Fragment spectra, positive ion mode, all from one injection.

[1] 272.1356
255.108 100 C10H15N4O4+
272.134 47 C10H18N5O4+ precursor
123.066 46 C5H7N4+
140.093 27 C5H10N5+
197.092 25 C9H13N2O3+
243.977 25
225.967 12
241.961 11
217.961 9
253.961 8
169.096 7 C8H13N2O2+
200.971 6
84.044 4
199.952 4
85.028 4
Call: Likely formula C10H17N5O4 ([M+H]+, ion C10H18N5O4+). Retention time: 243 s.

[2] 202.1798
70.065 100 C4H8N+
71.060 43
202.180 37 C11H24NO2+ precursor
158.129 27
88.076 26 C4H10NO+
71.049 21 C4H7O+
140.118 11
88.087 7
102.091 6 C5H12NO+
174.123 5
Call: The ion is C11H24NO2+. Retention time: 245 s.

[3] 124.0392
124.039 100 C6H6NO2+ precursor
96.044 24 C5H6NO+
70.029 7 C3H4NO+
55.018 6 C3H3O+
96.081 4
68.050 3 C4H6N+
64.927 3
80.049 3 C5H6N+
112.040 2
70.074 2
56.050 2
95.013 2 C5H3O2+
110.962 2
106.065 2
64.996 2
53.075 2
Call: The ion is C6H6NO2+. Retention time: 250 s.

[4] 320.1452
187.107 100 C8H15N2O3+
215.102 21 C9H15N2O4+
72.081 18 C4H10N+
106.050 4
Call: Likely formula C12H21N3O7 ([M+H]+, ion C12H22N3O7+). Retention time: 253 s.
Chance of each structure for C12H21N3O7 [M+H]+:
  Asp-Val-Ser, CC(C)C(NC(=O)C(N)CC(=O)O)C(=O)NC(CO)C(=O)O 48%
  Val-Asp-Ser, CC(C)C(N)C(=O)NC(CC(=O)O)C(=O)NC(CO)C(=O)O 4%
  not listed 48%

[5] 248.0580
150.091 100 C9H12NO+
230.048 27 C9H12NO4S+
248.058 17 C9H14NO5S+ precursor
168.102 3
Call: Likely formula C9H13NO5S ([M+H]+, ion C9H14NO5S+). Retention time: 262 s.
Chance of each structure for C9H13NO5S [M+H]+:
  Phenylephrine 3-O-sulfate, CNCC(O)c1cccc(OS(=O)(=O)O)c1 15%
  not listed 85%

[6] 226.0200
141.978 100 C5H4NS2+
136.973 79 C3H5O2S2+
118.962 60 C3H3OS2+
120.011 42 C3H6NO2S+
102.985 18 C3H3O2S+
226.019 15 C6H12NO4S2+ precursor
74.006 11 C2H4NS+
158.994 11
180.014 11 C5H10NO2S2+
201.041 10
184.025 10
81.033 9 C5H5O+
208.993 9 C6H9O4S2+
116.967 8
159.988 7 C5H6NOS2+
201.997 6
208.008 6
139.982 6 C2H6NO2S2+
90.967 5 C2H3S2+
203.056 5
53.985 4
Call: Likely formula C6H11NO4S2 ([M+H]+, ion C6H12NO4S2+). Retention time: 265 s.
Chance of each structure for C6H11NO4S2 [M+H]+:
  2-amino-3-(2-carboxyethyldisulfanyl)propanoic acid, NC(CSSCCC(=O)O)C(=O)O (in silico) 20%
  2-amino-3-(1-carboxyethyldisulfanyl)propanoic acid, CC(SSCC(N)C(=O)O)C(=O)O 7%
  not listed 73%

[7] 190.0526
110.060 100 C6H8NO+
69.034 62 C4H5O+
190.053 30 C7H12NO3S+ precursor
76.021 24 C2H6NS+
144.047 18 C6H10NOS+
126.055 9 C6H8NO2+
173.079 6
144.101 3
172.042 3
142.095 3
172.097 3
87.044 3
Call: Ion formula probably C7H12NO3S+. Retention time: 270 s.
Chance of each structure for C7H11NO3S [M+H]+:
  2-(cyclopropanecarbonylamino)-3-sulfanylpropanoic acid, O=C(NC(CS)C(=O)O)C1CC1 6%
  2-(2-methylprop-2-enoylamino)-3-sulfanylpropanoic acid, C=C(C)C(=O)NC(CS)C(=O)O 4%
  not listed 90%

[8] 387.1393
208.060 100 C10H10NO4+
110.060 32 C6H8NO+
85.028 18 C4H5O2+
225.086 16 C10H13N2O4+
370.112 13 C16H20NO9+
162.054 12 C9H8NO2+
145.049 10 C6H9O4+
152.071 9 C8H10NO2+
127.039 8 C6H7O3+
166.049 7 C8H8NO3+
129.102 7 C6H13N2O+
190.050 5 C10H8NO3+
69.033 5 C4H5O+
240.133 5
97.028 4 C5H5O2+
387.139 4 C16H23N2O9+ precursor
136.039 3
Call: The ion is C16H23N2O9+. Retention time: 272 s.

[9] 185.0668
157.072 100 C5H9N4O2+
185.067 29 C6H9N4O3+ precursor
167.056 23 C6H7N4O2+
140.045 13 C5H6N3O2+
168.062 9
142.981 7
126.091 6
105.037 6
116.966 6
129.077 6 C4H9N4O+
137.079 4
72.056 3
139.085 3
Call: Likely formula C6H8N4O3 ([M+H]+, ion C6H9N4O3+). Retention time: 276 s.
Chance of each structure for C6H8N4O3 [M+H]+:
  N-(6-amino-3-methyl-2,4-dioxo-1H-pyrimidin-5-yl)formamide, Cn1c(=O)[nH]c(N)c(NC=O)c1=O 16%
  2-hydroxy-1-methyl-2,3,7,9-tetrahydropurine-6,8-dione, CN1C(=O)c2[nH]c(=O)[nH]c2NC1O 11%
  Cn1c(=O)[nH]c(NC=O)c(N)c1=O (in silico) 4%
  not listed 69%

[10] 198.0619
86.035 100
198.061 96 C6H8N5O3+ precursor
156.040 35 C5H6N3O3+
152.070 20
180.051 18 C6H6N5O2+
152.056 14 C5H6N5O+
142.072 9
180.065 8
170.066 7 C5H8N5O2+
113.034 7 C4H5N2O2+
128.045 7 C4H6N3O2+
152.034 4
162.079 3
174.968 3
181.035 3
Call: The ion is C6H8N5O3+. Retention time: 277 s.
Chance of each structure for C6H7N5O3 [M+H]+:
  CN1C(=O)NC2=NNC=NC2(O)C1=O 21%
  Nc1nc2c(c(=O)[nH]1)NC(=O)C(O)N2 (in silico) 7%
  2-amino-4-hydroxy-9-methyl-1H-purine-6,8-dione, CN1C(=O)N=C2C(=O)NC(N)=NC21O 4%
  not listed 68%

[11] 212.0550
166.050 100 C8H8NO3+
56.050 92 C3H6N+
114.066 29
212.055 21 C9H10NO5+ precursor
195.113 19
184.060 17 C8H10NO4+
129.018 14 C5H5O4+
193.929 5
194.043 4
84.044 4
126.055 3
Call: The ion is C9H10NO5+. Retention time: 281 s.

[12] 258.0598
212.055 100 C9H10NO5+
194.045 36 C9H8NO4+
166.050 30 C8H8NO3+
84.044 29 C4H6NO+
85.028 16 C4H5O2+
56.050 15 C3H6N+
174.039 13 C6H8NO5+
184.060 13 C8H10NO4+
222.040 8 C10H8NO5+
240.050 7 C10H10NO6+
156.029 5 C6H6NO4+
138.019 5 C6H4NO3+
129.018 3
Call: The ion is C10H12NO7+. Retention time: 282 s.

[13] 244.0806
88.039 100 C3H6NO2+
244.081 68 C10H14NO6+ precursor
157.049 60 C7H9O4+
198.076 26 C9H12NO4+
195.029 23 C9H7O5+
180.066 14 C9H10NO3+
152.034 10 C7H6NO3+
213.040 10 C9H9O6+
180.029 7 C8H6NO4+
198.111 7
54.036 4
Call: Ion formula probably C10H14NO6+. Retention time: 283 s.

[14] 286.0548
194.045 100 C9H8NO4+
212.055 69 C9H10NO5+
222.039 21 C10H8NO5+
130.050 20 C5H8NO3+
240.050 16 C10H10NO6+
84.044 15 C4H6NO+
286.057 11 C11H12NO8+ precursor
166.050 9 C8H8NO3+
176.034 8 C9H6NO3+
174.039 6 C6H8NO5+
85.028 5 C4H5O2+
180.029 4 C8H6NO4+
184.060 4 C8H10NO4+
258.061 4 C10H12NO7+
56.050 4 C3H6N+
152.034 4
198.039 3
226.034 3
Call: The ion is C11H12NO8+. Class: Carboxylic acids and derivatives. Retention time: 285 s.

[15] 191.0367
119.016 100 C4H7O2S+
87.044 36 C4H7O2+
101.005 29 C4H5OS+
111.063 28
73.011 22 C3H5S+
86.990 20 C3H3OS+
105.000 16 C3H5O2S+
58.995 11 C2H3S+
143.034 11 C6H7O4+
117.018 8 C4H5O4+
69.033 8 C4H5O+
73.028 6 C3H5O2+
55.018 5 C3H3O+
191.037 5 C7H11O4S+ precursor
173.044 5
110.061 4
127.019 4
Call: The ion is C7H11O4S+. Retention time: 285 s.
Chance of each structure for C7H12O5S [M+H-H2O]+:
  O=C(O)CCCS(=O)CCC(=O)O (in silico) 12%
  not listed 88%

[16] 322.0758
212.055 100 C9H10NO5+
258.060 86 C10H12NO7+
84.044 85 C4H6NO+
240.050 83 C10H10NO6+
194.045 52 C9H8NO4+
276.071 41 C10H14NO8+
130.050 41 C5H8NO3+
222.039 29 C10H8NO5+
174.039 28 C6H8NO5+
102.055 21 C4H8NO2+
286.055 20 C11H12NO8+
85.028 11 C4H5O2+
304.066 8 C11H14NO9+
156.029 8 C6H6NO4+
230.066 5 C9H12NO6+
192.050 5 C6H10NO6+
226.034 5 C9H8NO6+
250.035 4 C11H8NO6+
129.018 4
166.049 4
268.045 4
56.050 3
Call: Likely formula C11H15NO10 ([M+H]+, ion C11H16NO10+). Retention time: 286 s.
Chance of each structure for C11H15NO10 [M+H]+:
  O=C(O)CCC(NC(=O)CC(O)(CC(=O)O)C(=O)O)C(=O)O 37%
  O=C(O)CCC(NC(=O)C(O)(CC(=O)O)CC(=O)O)C(=O)O 11%
  NC(CCC(=O)O)C(=O)OC(CC(=O)O)(CC(=O)O)C(=O)O 6%
  not listed 46%

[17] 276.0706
84.044 100 C4H6NO+
102.055 35 C4H8NO2+
174.039 24 C6H8NO5+
212.055 19 C9H10NO5+
156.029 17 C6H6NO4+
85.028 16 C4H5O2+
194.044 11 C9H8NO4+
258.060 7 C10H12NO7+
138.019 6 C6H4NO3+
240.049 6 C10H10NO6+
129.018 6 C5H5O4+
128.034 4
276.070 3 C10H14NO8+ precursor
166.050 3
56.050 3
Call: The ion is C10H14NO8+. Class: Carboxylic acids and derivatives. Retention time: 286 s.

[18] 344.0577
344.058 100 C11H15NNaO10+ precursor
170.042 66 C5H9NNaO4+
215.016 47 C6H8NaO7+
152.032 31 C5H7NNaO3+
168.102 6
197.005 4 C6H6NaO6+
326.122 4
124.037 4 C4H7NNaO2+
308.113 3
284.037 3 C9H11NNaO8+
150.091 2
Call: Likely formula C11H15NO10 ([M+Na]+, ion C11H15NNaO10+). Retention time: 289 s.
Chance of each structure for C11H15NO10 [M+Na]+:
  O=C(O)CCC(NC(=O)CC(O)(CC(=O)O)C(=O)O)C(=O)O 16%
  O=C(O)CCC(NC(=O)C(O)(CC(=O)O)CC(=O)O)C(=O)O 5%
  NC(CCC(=O)OC(CC(=O)O)(CC(=O)O)C(=O)O)C(=O)O 5%
  NC(CCC(=O)O)C(=O)OC(CC(=O)O)(CC(=O)O)C(=O)O 4%
  not listed 70%

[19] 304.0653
212.055 100 C9H10NO5+
194.045 42 C9H8NO4+
240.050 41 C10H10NO6+
84.044 33 C4H6NO+
258.060 25 C10H12NO7+
174.040 20 C6H8NO5+
222.040 14 C10H8NO5+
102.055 11 C4H8NO2+
130.050 11 C5H8NO3+
85.028 9 C4H5O2+
156.029 7 C6H6NO4+
166.049 7 C8H8NO3+
276.071 6 C10H14NO8+
184.061 4 C8H10NO4+
56.050 4
250.035 3
Call: The ion is C11H14NO9+. Retention time: 292 s.
Chance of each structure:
  O=C(O)CCC(C(=O)O)N1C(=O)CC(O)(CC(=O)O)C1=O as [M+H]+ 15%
  O=C(O)CCC(NC(=O)CC(O)(CC(=O)O)C(=O)O)C(=O)O as [M+H-H2O]+ 7%
  not listed 78%

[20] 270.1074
224.102 100 C10H14N3O3+
70.065 87 C4H8N+
127.050 31 C5H7N2O2+
270.108 27 C11H16N3O5+ precursor
116.070 12 C5H10NO2+
252.145 10
241.972 9
155.045 9 C6H7N2O3+
252.098 5 C11H14N3O4+
99.055 5 C4H7N2O+
225.978 5
243.989 4
216.978 4
113.964 4
Call: Likely formula C11H15N3O5 ([M+H]+, ion C11H16N3O5+). Class: Carboxylic acids and derivatives. Retention time: 296 s.
Chance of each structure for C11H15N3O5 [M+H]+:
  CN1CC(=O)N(CC(=O)N2CCCC2C(=O)O)C1=O 47%
  not listed 53%

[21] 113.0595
57.034 100 C3H5O+
70.029 85
113.059 82 C6H9O2+ precursor
85.065 81 C5H9O+
95.049 59 C6H7O+
67.054 56 C5H7+
96.008 45
67.018 25 C4H3O+
95.013 23
71.049 15 C4H7O+
71.940 12
71.001 11
68.997 11 C3HO2+
85.028 10 C4H5O2+
71.929 10
95.024 9
55.018 7 C3H3O+
85.039 7
69.033 7 C4H5O+
69.045 7
65.039 6 C5H5+
75.044 5 C3H7O2+
68.013 4
53.939 4
72.937 4
57.070 4
70.000 4
90.947 3
Call: The ion is C6H9O2+. Retention time: 296 s.

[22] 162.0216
162.022 100 C5H8NO3S+ precursor
116.016 81 C4H6NOS+
120.995 55 C3H5O3S+
74.024 20 C2H4NO2+
74.006 17 C2H4NS+
120.011 16 C3H6NO2S+
92.016 8 C2H6NOS+
144.065 6
116.070 5
73.028 5 C3H5O2+
116.972 4
74.990 4 C2H3OS+
88.039 4 C3H6NO2+
98.061 4 C5H8NO+
55.018 4 C3H3O+
118.065 4
117.979 4
68.050 3
114.956 3
102.091 3
109.852 3
134.060 3
Call: The ion is C5H8NO3S+. Retention time: 310 s.

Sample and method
Species: Homo sapiens
Preparation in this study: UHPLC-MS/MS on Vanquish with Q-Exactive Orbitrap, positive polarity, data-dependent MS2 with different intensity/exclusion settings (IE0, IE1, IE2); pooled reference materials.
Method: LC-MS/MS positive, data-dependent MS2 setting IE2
Material: urine
Treatment: nonsmokers
Title: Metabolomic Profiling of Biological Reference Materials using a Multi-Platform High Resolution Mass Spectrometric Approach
